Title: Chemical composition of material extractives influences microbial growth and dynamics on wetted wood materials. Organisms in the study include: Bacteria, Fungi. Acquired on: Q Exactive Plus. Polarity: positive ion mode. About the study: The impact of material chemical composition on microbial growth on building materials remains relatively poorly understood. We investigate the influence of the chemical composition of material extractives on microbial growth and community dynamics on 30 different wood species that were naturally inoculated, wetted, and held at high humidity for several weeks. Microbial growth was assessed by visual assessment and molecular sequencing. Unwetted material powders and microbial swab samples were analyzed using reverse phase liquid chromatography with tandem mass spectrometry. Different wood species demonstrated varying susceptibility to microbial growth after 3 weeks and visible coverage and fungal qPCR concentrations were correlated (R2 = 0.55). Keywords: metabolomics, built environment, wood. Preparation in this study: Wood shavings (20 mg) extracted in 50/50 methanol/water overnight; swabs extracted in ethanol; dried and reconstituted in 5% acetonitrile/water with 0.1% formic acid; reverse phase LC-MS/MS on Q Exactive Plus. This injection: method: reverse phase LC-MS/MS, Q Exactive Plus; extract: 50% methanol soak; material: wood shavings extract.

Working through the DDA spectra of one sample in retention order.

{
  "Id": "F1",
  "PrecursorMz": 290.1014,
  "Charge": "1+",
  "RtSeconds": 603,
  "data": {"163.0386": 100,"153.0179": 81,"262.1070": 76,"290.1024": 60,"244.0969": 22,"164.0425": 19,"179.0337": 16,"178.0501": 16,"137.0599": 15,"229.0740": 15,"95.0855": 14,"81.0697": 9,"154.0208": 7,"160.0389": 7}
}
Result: Ion formula C15H16NO5+; adduct and structure open.
Peaks:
- 290.1024 = C15H16NO5+ precursor
- 262.1070 = C14H16NO4+
- 244.0969 = C14H14NO3+
- 229.0740 = C13H11NO3+•
- 179.0337 = C9H7O4+
- 178.0501 = C9H8NO3+
- 163.0386 = C9H7O3+
- 160.0389 = C9H6NO2+
- 153.0179 = C7H5O4+
- 137.0599 = C8H9O2+
- 95.0855 = C7H11+
- 81.0697 = C6H9+

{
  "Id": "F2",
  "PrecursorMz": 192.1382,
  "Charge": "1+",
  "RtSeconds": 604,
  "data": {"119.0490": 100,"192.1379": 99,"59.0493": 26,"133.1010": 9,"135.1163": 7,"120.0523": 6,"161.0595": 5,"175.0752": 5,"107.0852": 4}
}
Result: Ion formula C12H18NO+; adduct and structure open.
Peaks:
- 192.1379 = C12H18NO+ precursor
- 135.1163 = C10H15+
- 133.1010 = C10H13+
- 119.0490 = C8H7O+
- 107.0852 = C8H11+
- 59.0493 = C3H7O+

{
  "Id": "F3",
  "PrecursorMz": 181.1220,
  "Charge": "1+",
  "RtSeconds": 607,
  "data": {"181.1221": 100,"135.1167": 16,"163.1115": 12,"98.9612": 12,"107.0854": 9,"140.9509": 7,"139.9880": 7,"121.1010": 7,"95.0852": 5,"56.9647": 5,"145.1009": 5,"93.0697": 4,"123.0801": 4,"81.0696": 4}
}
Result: C11H17O2+; most likely C11H16O2 as [M+H]+. No structure assigned.
Structure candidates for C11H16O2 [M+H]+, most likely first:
- Dihydroactinidiolide, CC1(C)CCCC2(C)OC(=O)C=C12: 0.15
- something else: 0.85
Peaks:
- 181.1221 = C11H17O2+ precursor
- 163.1115 = C11H15O+
- 145.1009 = C11H13+
- 135.1167 = C10H15+
- 123.0801 = C8H11O+
- 121.1010 = C9H13+
- 107.0854 = C8H11+
- 95.0852 = C7H11+
- 93.0697 = C7H9+
- 81.0696 = C6H9+

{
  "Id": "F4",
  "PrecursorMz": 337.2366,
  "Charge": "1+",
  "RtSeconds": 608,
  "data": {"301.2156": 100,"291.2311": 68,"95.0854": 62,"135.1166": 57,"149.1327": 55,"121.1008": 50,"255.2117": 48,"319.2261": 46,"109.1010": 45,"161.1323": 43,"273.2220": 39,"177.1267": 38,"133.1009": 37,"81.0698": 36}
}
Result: Ion formula C20H33O4+; adduct and structure open. Class: Prenol lipids.
Peaks:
- 319.2261 = C20H31O3+
- 301.2156 = C20H29O2+
- 291.2311 = C19H31O2+
- 273.2220 = C19H29O+
- 255.2117 = C19H27+
- 177.1267 = C12H17O+
- 161.1323 = C12H17+
- 149.1327 = C11H17+
- 135.1166 = C10H15+
- 133.1009 = C10H13+
- 121.1008 = C9H13+
- 109.1010 = C8H13+
- 95.0854 = C7H11+
- 81.0698 = C6H9+

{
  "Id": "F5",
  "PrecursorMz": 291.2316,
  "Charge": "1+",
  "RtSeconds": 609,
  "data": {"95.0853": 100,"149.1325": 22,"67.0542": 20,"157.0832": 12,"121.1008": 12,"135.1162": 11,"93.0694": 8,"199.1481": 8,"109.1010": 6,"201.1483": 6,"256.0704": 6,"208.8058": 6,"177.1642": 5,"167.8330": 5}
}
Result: Ion formula C19H31O2+; adduct and structure open.
Peaks:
- 177.1642 = C13H21+
- 149.1325 = C11H17+
- 135.1162 = C10H15+
- 121.1008 = C9H13+
- 109.1010 = C8H13+
- 95.0853 = C7H11+
- 93.0694 = C7H9+
- 67.0542 = C5H7+

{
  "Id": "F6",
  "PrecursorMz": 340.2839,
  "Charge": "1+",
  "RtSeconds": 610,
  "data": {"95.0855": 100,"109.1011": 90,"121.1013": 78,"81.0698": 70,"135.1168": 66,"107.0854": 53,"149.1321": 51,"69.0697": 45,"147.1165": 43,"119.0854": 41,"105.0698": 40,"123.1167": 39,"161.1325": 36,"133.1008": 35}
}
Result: C20H38NO3+; most likely C20H34O3 as [M+NH4]+. No structure assigned.
Peaks:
- 161.1325 = C12H17+
- 149.1321 = C11H17+
- 147.1165 = C11H15+
- 135.1168 = C10H15+
- 133.1008 = C10H13+
- 123.1167 = C9H15+
- 121.1013 = C9H13+
- 119.0854 = C9H11+
- 109.1011 = C8H13+
- 107.0854 = C8H11+
- 105.0698 = C8H9+
- 95.0855 = C7H11+
- 81.0698 = C6H9+
- 69.0697 = C5H9+

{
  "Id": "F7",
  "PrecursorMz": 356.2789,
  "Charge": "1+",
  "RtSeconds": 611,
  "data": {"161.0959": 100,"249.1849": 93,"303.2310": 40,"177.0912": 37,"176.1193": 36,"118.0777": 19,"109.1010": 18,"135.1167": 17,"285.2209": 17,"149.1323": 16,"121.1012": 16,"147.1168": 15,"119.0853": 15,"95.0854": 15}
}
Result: C20H38NO4+; most likely C20H34O4 as [M+NH4]+. No structure assigned.
Structure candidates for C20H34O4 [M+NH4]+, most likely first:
- CC(CCC1(C)C(C)CCC2(CO)C(CO)=CCCC21)CC(=O)O: 0.10
- something else: 0.90
Peaks:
- 303.2310 = C20H31O2+
- 285.2209 = C20H29O+
- 177.0912 = C11H13O2+
- 176.1193 = C12H16O+•
- 161.0959 = C11H13O+
- 149.1323 = C11H17+
- 147.1168 = C11H15+
- 135.1167 = C10H15+
- 121.1012 = C9H13+
- 119.0853 = C9H11+
- 118.0777 = C9H10+•
- 109.1010 = C8H13+
- 95.0854 = C7H11+

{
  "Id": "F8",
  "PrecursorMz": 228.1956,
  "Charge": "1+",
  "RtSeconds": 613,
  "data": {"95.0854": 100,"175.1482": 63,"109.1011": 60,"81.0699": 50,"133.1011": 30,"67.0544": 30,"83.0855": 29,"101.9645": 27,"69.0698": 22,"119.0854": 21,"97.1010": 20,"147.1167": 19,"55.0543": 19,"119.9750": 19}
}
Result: Ion formula C13H26NO2+; adduct and structure open.
Peaks:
- 175.1482 = C13H19+
- 147.1167 = C11H15+
- 133.1011 = C10H13+
- 119.0854 = C9H11+
- 109.1011 = C8H13+
- 97.1010 = C7H13+
- 95.0854 = C7H11+
- 83.0855 = C6H11+
- 81.0699 = C6H9+
- 69.0698 = C5H9+
- 67.0544 = C5H7+
- 55.0543 = C4H7+

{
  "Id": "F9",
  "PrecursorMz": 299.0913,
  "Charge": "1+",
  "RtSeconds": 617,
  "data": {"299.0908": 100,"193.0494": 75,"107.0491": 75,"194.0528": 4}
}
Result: C17H15O5+; most likely C17H14O5 as [M+H]+. No structure assigned.
Peaks:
- 299.0908 = C17H15O5+ precursor
- 193.0494 = C10H9O4+
- 107.0491 = C7H7O+

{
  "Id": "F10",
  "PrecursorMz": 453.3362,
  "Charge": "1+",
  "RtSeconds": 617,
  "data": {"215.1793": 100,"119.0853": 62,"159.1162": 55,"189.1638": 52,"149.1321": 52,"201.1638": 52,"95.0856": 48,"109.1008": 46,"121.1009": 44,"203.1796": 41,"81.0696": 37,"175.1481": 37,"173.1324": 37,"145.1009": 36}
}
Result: Level 4: C30H45O3+.
Peaks:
- 215.1793 = C16H23+
- 203.1796 = C15H23+
- 201.1638 = C15H21+
- 189.1638 = C14H21+
- 175.1481 = C13H19+
- 173.1324 = C13H17+
- 159.1162 = C12H15+
- 149.1321 = C11H17+
- 145.1009 = C11H13+
- 121.1009 = C9H13+
- 119.0853 = C9H11+
- 109.1008 = C8H13+
- 95.0856 = C7H11+
- 81.0696 = C6H9+

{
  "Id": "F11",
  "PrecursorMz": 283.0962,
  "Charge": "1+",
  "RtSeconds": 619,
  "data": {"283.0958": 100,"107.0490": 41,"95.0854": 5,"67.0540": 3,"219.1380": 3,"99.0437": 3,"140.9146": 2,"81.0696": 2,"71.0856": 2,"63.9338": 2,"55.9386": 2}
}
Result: Ion formula C17H15O4+; adduct and structure open.
Peaks:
- 283.0958 = C17H15O4+ precursor
- 107.0490 = C7H7O+
- 99.0437 = C5H7O2+
- 81.0696 = C6H9+
- 67.0540 = C5H7+

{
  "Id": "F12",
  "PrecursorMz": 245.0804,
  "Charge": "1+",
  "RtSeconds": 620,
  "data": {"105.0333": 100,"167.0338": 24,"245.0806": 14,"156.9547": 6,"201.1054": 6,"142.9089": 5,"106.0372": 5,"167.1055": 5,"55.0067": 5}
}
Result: Ion formula C14H13O4+; adduct and structure open.
Peaks:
- 245.0806 = C14H13O4+ precursor
- 167.0338 = C8H7O4+
- 105.0333 = C7H5O+
